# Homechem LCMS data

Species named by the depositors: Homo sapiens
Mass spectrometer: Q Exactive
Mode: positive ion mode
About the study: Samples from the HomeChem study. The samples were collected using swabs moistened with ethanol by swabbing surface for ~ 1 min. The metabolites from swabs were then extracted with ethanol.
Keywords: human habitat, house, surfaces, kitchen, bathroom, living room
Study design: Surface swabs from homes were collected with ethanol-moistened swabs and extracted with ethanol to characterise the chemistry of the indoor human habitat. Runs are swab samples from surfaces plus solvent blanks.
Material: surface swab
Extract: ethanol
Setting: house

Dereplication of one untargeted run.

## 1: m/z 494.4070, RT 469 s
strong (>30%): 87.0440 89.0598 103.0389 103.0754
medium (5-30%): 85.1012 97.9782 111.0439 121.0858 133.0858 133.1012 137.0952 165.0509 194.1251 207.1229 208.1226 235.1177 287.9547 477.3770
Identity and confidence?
Likely formula C26H52O7 ([M+NH4]+, ion C26H56NO7+).
Fragment ions: 85.1012 = C6H13+ | 87.0440 = C4H7O2+ | 103.0389 = C4H7O3+ | 103.0754 = C5H11O2+ | 111.0439 = C6H7O2+ | 121.0858 = C5H13O3+ | 133.1012 = C10H13+ | 137.0952 = C9H13O+ | 207.1229 = C9H19O5+ | 235.1177 = C10H19O6+ | 477.3770 = C26H53O7+
Chance of each structure for C26H52O7 [M+NH4]+: 0.43 CCCCCCCCCCCCCCCCOCCOCCOCCOCCOCC(=O)O | 0.03 CCCCCCCCCCCCCCCCOC(=O)COCCOCCOCCOCCO (in silico) | 0.54 not listed

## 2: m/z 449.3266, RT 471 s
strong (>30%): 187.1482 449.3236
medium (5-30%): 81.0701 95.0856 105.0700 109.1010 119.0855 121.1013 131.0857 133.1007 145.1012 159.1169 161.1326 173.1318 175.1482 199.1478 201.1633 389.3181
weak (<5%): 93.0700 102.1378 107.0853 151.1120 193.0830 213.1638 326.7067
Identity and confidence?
Level 4: C27H45O5+.
Fragment ions: 81.0701 = C6H9+ | 95.0856 = C7H11+ | 105.0700 = C8H9+ | 107.0853 = C8H11+ | 109.1010 = C8H13+ | 119.0855 = C9H11+ | 121.1013 = C9H13+ | 131.0857 = C10H11+ | 133.1007 = C10H13+ | 145.1012 = C11H13+ | 159.1169 = C12H15+ | 161.1326 = C12H17+ | 173.1318 = C13H17+ | 175.1482 = C13H19+ | 187.1482 = C14H19+ | 199.1478 = C15H19+ | 201.1633 = C15H21+ | 213.1638 = C16H21+ | 449.3236 = C27H45O5+ precursor

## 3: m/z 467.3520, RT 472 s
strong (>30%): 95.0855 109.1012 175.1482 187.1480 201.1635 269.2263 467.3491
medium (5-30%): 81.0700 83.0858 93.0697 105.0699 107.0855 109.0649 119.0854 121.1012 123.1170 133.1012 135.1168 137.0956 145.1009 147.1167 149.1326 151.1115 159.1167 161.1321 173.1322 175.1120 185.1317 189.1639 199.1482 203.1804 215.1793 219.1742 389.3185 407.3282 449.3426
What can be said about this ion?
Composition C31H47O3+; not identified further. Likely class: Prenol lipids.
Fragment ions: 81.0700 = C6H9+ | 83.0858 = C6H11+ | 93.0697 = C7H9+ | 95.0855 = C7H11+ | 105.0699 = C8H9+ | 107.0855 = C8H11+ | 109.0649 = C7H9O+ | 109.1012 = C8H13+ | 119.0854 = C9H11+ | 121.1012 = C9H13+ | 123.1170 = C9H15+ | 133.1012 = C10H13+ | 135.1168 = C10H15+ | 137.0956 = C9H13O+ | 145.1009 = C11H13+ | 147.1167 = C11H15+ | 149.1326 = C11H17+ | 151.1115 = C10H15O+ | 159.1167 = C12H15+ | 161.1321 = C12H17+ | 173.1322 = C13H17+ | 175.1120 = C12H15O+ | 175.1482 = C13H19+ | 185.1317 = C14H17+ | 187.1480 = C14H19+ | 189.1639 = C14H21+ | 199.1482 = C15H19+ | 201.1635 = C15H21+ | 215.1793 = C16H23+ | 219.1742 = C15H23O+ | 269.2263 = C20H29+ | 389.3185 = C29H41+ | 449.3426 = C31H45O2+ | 467.3491 = C31H47O3+ precursor

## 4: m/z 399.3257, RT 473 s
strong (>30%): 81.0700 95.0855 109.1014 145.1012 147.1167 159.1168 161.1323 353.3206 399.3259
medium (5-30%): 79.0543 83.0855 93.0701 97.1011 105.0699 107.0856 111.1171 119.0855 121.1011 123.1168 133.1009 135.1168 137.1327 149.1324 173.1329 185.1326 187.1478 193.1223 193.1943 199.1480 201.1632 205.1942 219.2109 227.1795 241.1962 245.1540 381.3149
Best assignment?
Composition C27H43O2+; not identified further.
Fragment ions: 79.0543 = C6H7+ | 81.0700 = C6H9+ | 83.0855 = C6H11+ | 93.0701 = C7H9+ | 95.0855 = C7H11+ | 97.1011 = C7H13+ | 105.0699 = C8H9+ | 107.0856 = C8H11+ | 109.1014 = C8H13+ | 111.1171 = C8H15+ | 119.0855 = C9H11+ | 121.1011 = C9H13+ | 123.1168 = C9H15+ | 133.1009 = C10H13+ | 135.1168 = C10H15+ | 137.1327 = C10H17+ | 145.1012 = C11H13+ | 147.1167 = C11H15+ | 149.1324 = C11H17+ | 159.1168 = C12H15+ | 161.1323 = C12H17+ | 173.1329 = C13H17+ | 185.1326 = C14H17+ | 187.1478 = C14H19+ | 193.1223 = C12H17O2+ | 193.1943 = C14H25+ | 199.1480 = C15H19+ | 201.1632 = C15H21+ | 205.1942 = C15H25+ | 219.2109 = C16H27+ | 227.1795 = C17H23+ | 245.1540 = C16H21O2+ | 353.3206 = C26H41+ | 381.3149 = C27H41O+ | 399.3259 = C27H43O2+ precursor
